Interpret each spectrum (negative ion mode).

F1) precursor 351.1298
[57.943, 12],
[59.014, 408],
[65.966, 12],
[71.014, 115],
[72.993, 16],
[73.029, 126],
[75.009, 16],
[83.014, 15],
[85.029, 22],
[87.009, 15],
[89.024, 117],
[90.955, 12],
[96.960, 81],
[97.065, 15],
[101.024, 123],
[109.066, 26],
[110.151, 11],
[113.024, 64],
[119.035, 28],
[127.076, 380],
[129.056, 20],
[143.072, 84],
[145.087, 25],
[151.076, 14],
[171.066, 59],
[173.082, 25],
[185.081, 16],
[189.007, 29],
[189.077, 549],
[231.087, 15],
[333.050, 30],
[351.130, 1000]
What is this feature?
Ion C14H23O10-, likely [M-H]- of C14H24O10; structure open. Estimated probability 0.98. CE 27.5.
Annotated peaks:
59.014 C2H3O2-
71.014 C3H3O2-
73.029 C3H5O2-
85.029 C4H5O2-
89.024 C3H5O3-
101.024 C4H5O3-
109.066 C7H9O-
113.024 C5H5O3-
119.035 C4H7O4-
127.076 C7H11O2-
143.072 C7H11O3-
145.087 C7H13O3-
171.066 C8H11O4-
173.082 C8H13O4-
189.077 C8H13O5-
351.130 C14H23O10- (precursor)

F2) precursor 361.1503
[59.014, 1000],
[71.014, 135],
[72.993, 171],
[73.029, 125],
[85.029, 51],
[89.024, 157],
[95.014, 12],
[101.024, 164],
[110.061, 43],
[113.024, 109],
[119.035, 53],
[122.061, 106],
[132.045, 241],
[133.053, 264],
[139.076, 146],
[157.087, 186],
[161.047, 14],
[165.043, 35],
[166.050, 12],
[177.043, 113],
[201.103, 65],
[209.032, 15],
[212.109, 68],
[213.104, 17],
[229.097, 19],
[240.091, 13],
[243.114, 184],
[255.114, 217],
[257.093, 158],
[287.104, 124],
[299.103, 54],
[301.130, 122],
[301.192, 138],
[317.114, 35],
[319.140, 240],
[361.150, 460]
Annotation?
The ion is C16H25O9-. Estimated probability 0.99. CE 27.5.
Annotated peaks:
59.014 C2H3O2-
71.014 C3H3O2-
72.993 C2HO3-
73.029 C3H5O2-
85.029 C4H5O2-
89.024 C3H5O3-
101.024 C4H5O3-
113.024 C5H5O3-
119.035 C4H7O4-
139.076 C8H11O2-
157.087 C8H13O3-
301.130 C14H21O7- loss of C2H4O2
319.140 C14H23O8- loss of C2H2O
361.150 C16H25O9- (precursor)

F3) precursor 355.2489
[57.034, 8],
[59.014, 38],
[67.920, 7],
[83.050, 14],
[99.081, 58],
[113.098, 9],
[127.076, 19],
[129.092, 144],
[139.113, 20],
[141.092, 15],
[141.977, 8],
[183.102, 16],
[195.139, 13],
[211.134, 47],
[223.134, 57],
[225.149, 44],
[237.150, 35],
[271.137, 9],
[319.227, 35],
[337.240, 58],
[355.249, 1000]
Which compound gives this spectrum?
Ion C20H35O5-, likely [M-H]- of C20H36O5; structure open. Class: Fatty Acyls. Estimated probability 0.99. CE 27.5.
Annotated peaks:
57.034 C3H5O-
59.014 C2H3O2-
83.050 C5H7O-
99.081 C6H11O-
113.098 C7H13O-
127.076 C7H11O2-
129.092 C7H13O2-
139.113 C9H15O-
141.092 C8H13O2-
183.102 C10H15O3-
195.139 C12H19O2-
211.134 C12H19O3-
223.134 C13H19O3-
237.150 C14H21O3-
319.227 C20H31O3- loss of 2 H2O
337.240 C20H33O4- loss of H2O
355.249 C20H35O5- (precursor)

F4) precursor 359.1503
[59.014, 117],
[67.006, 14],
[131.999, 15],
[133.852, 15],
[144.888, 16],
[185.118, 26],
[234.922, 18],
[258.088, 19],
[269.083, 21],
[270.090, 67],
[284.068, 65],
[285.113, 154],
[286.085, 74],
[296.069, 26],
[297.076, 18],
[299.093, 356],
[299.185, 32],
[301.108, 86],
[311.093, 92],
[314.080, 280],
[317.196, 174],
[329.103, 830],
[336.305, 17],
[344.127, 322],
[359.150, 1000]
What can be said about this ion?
The ion is C20H23O6-. Estimated probability 1.00. CE 27.5.
Annotated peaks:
59.014 C2H3O2-
285.113 C17H17O4- loss of C3H6O2
299.093 C17H15O5- loss of C3H8O
301.108 C17H17O5- loss of C3H6O
311.093 C18H15O5- loss of C2H8O
329.103 C18H17O6- loss of C2H6
344.127 C19H20O6-•
359.150 C20H23O6- (precursor)

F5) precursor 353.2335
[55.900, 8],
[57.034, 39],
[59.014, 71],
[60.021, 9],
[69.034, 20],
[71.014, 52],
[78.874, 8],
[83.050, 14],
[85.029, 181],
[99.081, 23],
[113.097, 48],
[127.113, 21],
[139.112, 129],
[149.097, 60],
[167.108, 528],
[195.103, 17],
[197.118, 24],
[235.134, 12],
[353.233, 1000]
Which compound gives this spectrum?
The ion is C20H33O5-. Estimated probability 1.00. CE 27.5.
Annotated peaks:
57.034 C3H5O-
59.014 C2H3O2-
71.014 C3H3O2-
85.029 C4H5O2-
99.081 C6H11O-
113.097 C7H13O-
139.112 C9H15O-
149.097 C10H13O-
167.108 C10H15O2-
197.118 C11H17O3-
353.233 C20H33O5- (precursor)

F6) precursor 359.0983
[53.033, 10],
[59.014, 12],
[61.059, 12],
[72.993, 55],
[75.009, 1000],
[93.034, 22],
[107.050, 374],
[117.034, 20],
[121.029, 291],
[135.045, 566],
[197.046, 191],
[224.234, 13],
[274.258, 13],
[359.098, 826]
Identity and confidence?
Ion C15H19O10-, likely [M-H]- of C15H20O10; structure open. Class: Organooxygen compounds. Estimated probability 1.00. CE 27.5.
Annotated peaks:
72.993 C2HO3-
75.009 C2H3O3-
107.050 C7H7O-
121.029 C7H5O2-
135.045 C8H7O2-
197.046 C9H9O5-
359.098 C15H19O10- (precursor)
Possible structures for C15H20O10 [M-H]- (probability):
O=C(O)C(O)C(O)c1ccc(OC2OC(CO)C(O)C(O)C2O)cc1 (in silico) (0.19)
something else (0.81)

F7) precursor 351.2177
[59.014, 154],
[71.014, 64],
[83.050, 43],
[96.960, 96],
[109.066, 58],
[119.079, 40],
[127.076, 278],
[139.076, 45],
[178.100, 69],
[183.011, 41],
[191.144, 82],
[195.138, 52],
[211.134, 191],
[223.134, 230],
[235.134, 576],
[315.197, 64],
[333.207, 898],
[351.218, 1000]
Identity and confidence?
Ion C20H31O5-, likely [M-H]- of C20H32O5; structure open. Class: Fatty Acyls. Estimated probability 0.99. CE 27.5.
Annotated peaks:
59.014 C2H3O2-
71.014 C3H3O2-
83.050 C5H7O-
109.066 C7H9O-
127.076 C7H11O2-
139.076 C8H11O2-
191.144 C13H19O-
211.134 C12H19O3-
223.134 C13H19O3-
235.134 C14H19O3-
315.197 C20H27O3- loss of 2 H2O
333.207 C20H29O4- loss of H2O
351.218 C20H31O5- (precursor)
Possible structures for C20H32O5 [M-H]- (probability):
15-keto Prostaglandin E1, CCCCCC(=O)C=CC1C(O)CC(=O)C1CCCCCCC(=O)O (0.05)
20-hydroxy prostaglandin A1, O=C(O)CCCCCCC1C(=O)C=CC1C=CC(O)CCCCCO (0.05)
something else (0.90)

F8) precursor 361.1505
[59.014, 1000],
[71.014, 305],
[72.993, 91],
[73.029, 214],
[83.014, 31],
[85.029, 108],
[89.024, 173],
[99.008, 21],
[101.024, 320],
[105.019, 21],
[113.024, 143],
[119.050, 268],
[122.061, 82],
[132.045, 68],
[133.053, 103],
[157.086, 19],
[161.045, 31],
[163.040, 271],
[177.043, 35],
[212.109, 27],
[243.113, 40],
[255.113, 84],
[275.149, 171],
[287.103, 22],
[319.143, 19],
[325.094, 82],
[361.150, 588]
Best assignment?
The ion is C16H25O9-. Estimated probability 1.00. CE 27.5.
Annotated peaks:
59.014 C2H3O2-
71.014 C3H3O2-
72.993 C2HO3-
73.029 C3H5O2-
85.029 C4H5O2-
89.024 C3H5O3-
101.024 C4H5O3-
113.024 C5H5O3-
119.050 C8H7O-
163.040 C9H7O3-
361.150 C16H25O9- (precursor)

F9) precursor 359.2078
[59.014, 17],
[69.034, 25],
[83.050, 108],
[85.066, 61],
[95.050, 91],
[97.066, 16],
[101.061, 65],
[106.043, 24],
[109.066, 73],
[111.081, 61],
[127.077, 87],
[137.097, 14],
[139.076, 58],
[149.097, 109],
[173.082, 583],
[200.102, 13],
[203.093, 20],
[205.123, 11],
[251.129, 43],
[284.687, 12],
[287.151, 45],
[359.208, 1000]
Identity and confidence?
Ion C18H31O7-, likely [M-H]- of C18H32O7; structure open. Estimated probability 0.98. CE 27.5.
Annotated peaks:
69.034 C4H5O-
83.050 C5H7O-
85.066 C5H9O-
95.050 C6H7O-
101.061 C5H9O2-
109.066 C7H9O-
111.081 C7H11O-
127.077 C7H11O2-
139.076 C8H11O2-
149.097 C10H13O-
173.082 C8H13O4-
287.151 C14H23O6- loss of C4H8O
359.208 C18H31O7- (precursor)

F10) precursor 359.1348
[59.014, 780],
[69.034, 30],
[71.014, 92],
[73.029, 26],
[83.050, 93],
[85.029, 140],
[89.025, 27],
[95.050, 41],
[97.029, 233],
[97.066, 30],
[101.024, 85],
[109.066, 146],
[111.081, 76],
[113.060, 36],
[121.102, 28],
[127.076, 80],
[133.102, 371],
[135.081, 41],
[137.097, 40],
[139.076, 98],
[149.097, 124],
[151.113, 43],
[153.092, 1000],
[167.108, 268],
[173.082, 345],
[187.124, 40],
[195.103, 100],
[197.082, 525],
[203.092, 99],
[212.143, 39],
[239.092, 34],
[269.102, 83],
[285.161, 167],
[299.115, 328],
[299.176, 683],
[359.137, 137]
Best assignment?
The ion is C16H23O9-. Estimated probability 1.00. CE 27.5.
Annotated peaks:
59.014 C2H3O2-
71.014 C3H3O2-
83.050 C5H7O-
85.029 C4H5O2-
95.050 C6H7O-
97.029 C5H5O2-
101.024 C4H5O3-
109.066 C7H9O-
111.081 C7H11O-
127.076 C7H11O2-
133.102 C10H13-
135.081 C9H11O-
137.097 C9H13O-
139.076 C8H11O2-
149.097 C10H13O-
151.113 C10H15O-
153.092 C9H13O2-
167.108 C10H15O2-
173.082 C8H13O4-
195.103 C11H15O3-
197.082 C10H13O4-
203.092 C9H15O5-
299.115 C14H19O7- loss of C2H4O2
359.137 C16H23O9- (precursor)

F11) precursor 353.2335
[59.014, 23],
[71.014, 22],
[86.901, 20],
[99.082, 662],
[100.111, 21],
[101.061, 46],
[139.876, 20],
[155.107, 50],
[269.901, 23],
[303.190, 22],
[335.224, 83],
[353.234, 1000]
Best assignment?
The ion is C20H33O5-. Estimated probability 0.98. CE 27.5.
Annotated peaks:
99.082 C6H11O-
101.061 C5H9O2-
155.107 C9H15O2-
335.224 C20H31O4- loss of H2O
353.234 C20H33O5- (precursor)

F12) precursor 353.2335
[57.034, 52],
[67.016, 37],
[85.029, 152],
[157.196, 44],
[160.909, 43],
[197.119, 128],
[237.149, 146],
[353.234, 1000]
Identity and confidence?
The ion is C20H33O5-. Estimated probability 0.98. CE 27.5.
Annotated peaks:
57.034 C3H5O-
85.029 C4H5O2-
157.196 C11H25-
197.119 C11H17O3-
353.234 C20H33O5- (precursor)

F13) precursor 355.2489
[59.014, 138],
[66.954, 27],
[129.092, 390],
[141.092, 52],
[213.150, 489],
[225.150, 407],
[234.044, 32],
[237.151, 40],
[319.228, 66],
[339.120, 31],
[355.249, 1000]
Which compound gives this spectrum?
The ion is C20H35O5-. Class: Fatty Acyls. Estimated probability 1.00. CE 27.5.
Annotated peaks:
59.014 C2H3O2-
129.092 C7H13O2-
141.092 C8H13O2-
213.150 C12H21O3-
225.150 C13H21O3-
237.151 C14H21O3-
319.228 C20H31O3- loss of 2 H2O
355.249 C20H35O5- (precursor)

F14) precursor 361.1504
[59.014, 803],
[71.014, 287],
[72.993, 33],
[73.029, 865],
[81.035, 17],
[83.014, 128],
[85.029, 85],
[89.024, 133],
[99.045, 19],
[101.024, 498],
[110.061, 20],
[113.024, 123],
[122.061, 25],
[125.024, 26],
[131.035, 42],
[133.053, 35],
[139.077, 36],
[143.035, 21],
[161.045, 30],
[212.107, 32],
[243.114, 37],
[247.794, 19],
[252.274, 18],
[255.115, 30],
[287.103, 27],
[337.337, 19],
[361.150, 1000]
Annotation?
The ion is C16H25O9-. Estimated probability 1.00. CE 27.5.
Annotated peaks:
59.014 C2H3O2-
71.014 C3H3O2-
73.029 C3H5O2-
83.014 C4H3O2-
85.029 C4H5O2-
89.024 C3H5O3-
101.024 C4H5O3-
113.024 C5H5O3-
131.035 C5H7O4-
139.077 C8H11O2-
361.150 C16H25O9- (precursor)

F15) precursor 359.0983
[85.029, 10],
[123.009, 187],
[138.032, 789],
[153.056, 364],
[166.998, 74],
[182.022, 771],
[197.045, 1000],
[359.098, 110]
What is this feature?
Ion C15H19O10-, likely [M-H]- of C15H20O10; structure open. Class: Tannins. Estimated probability 0.99. CE 27.5.
Annotated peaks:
138.032 C7H6O3-•
153.056 C8H9O3-
182.022 C8H6O5-•
197.045 C9H9O5-
359.098 C15H19O10- (precursor)

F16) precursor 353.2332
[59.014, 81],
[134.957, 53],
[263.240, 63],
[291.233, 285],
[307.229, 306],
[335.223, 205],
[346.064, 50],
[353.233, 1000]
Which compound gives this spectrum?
The ion is C20H33O5-. Estimated probability 1.00. CE 27.5.
Annotated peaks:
59.014 C2H3O2-
291.233 C19H31O2- loss of CH2O3
307.229 C19H31O3- loss of CH2O2
335.223 C20H31O4- loss of H2O
353.233 C20H33O5- (precursor)

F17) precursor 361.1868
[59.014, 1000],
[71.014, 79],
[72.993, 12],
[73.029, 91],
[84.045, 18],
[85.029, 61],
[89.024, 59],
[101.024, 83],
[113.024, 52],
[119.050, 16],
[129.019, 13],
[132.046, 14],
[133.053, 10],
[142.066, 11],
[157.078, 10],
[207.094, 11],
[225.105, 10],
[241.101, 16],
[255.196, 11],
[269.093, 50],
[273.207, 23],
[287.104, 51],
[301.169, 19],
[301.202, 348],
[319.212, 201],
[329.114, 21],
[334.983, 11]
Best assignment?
The ion is C17H29O8-. Estimated probability 0.99. CE 27.5.
Annotated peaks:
59.014 C2H3O2-
71.014 C3H3O2-
73.029 C3H5O2-
85.029 C4H5O2-
89.024 C3H5O3-
101.024 C4H5O3-
113.024 C5H5O3-

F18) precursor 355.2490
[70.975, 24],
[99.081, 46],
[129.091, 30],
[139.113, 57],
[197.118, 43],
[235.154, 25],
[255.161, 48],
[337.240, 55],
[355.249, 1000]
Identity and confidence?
Ion C20H35O5-, likely [M-H]- of C20H36O5; structure open. Estimated probability 0.81. CE 27.5.
Annotated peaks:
99.081 C6H11O-
139.113 C9H15O-
197.118 C11H17O3-
255.161 C14H23O4-
337.240 C20H33O4- loss of H2O
355.249 C20H35O5- (precursor)

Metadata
Species named by the depositors: Selaginella moellendorffii
Acquired on: Q Exactive
Data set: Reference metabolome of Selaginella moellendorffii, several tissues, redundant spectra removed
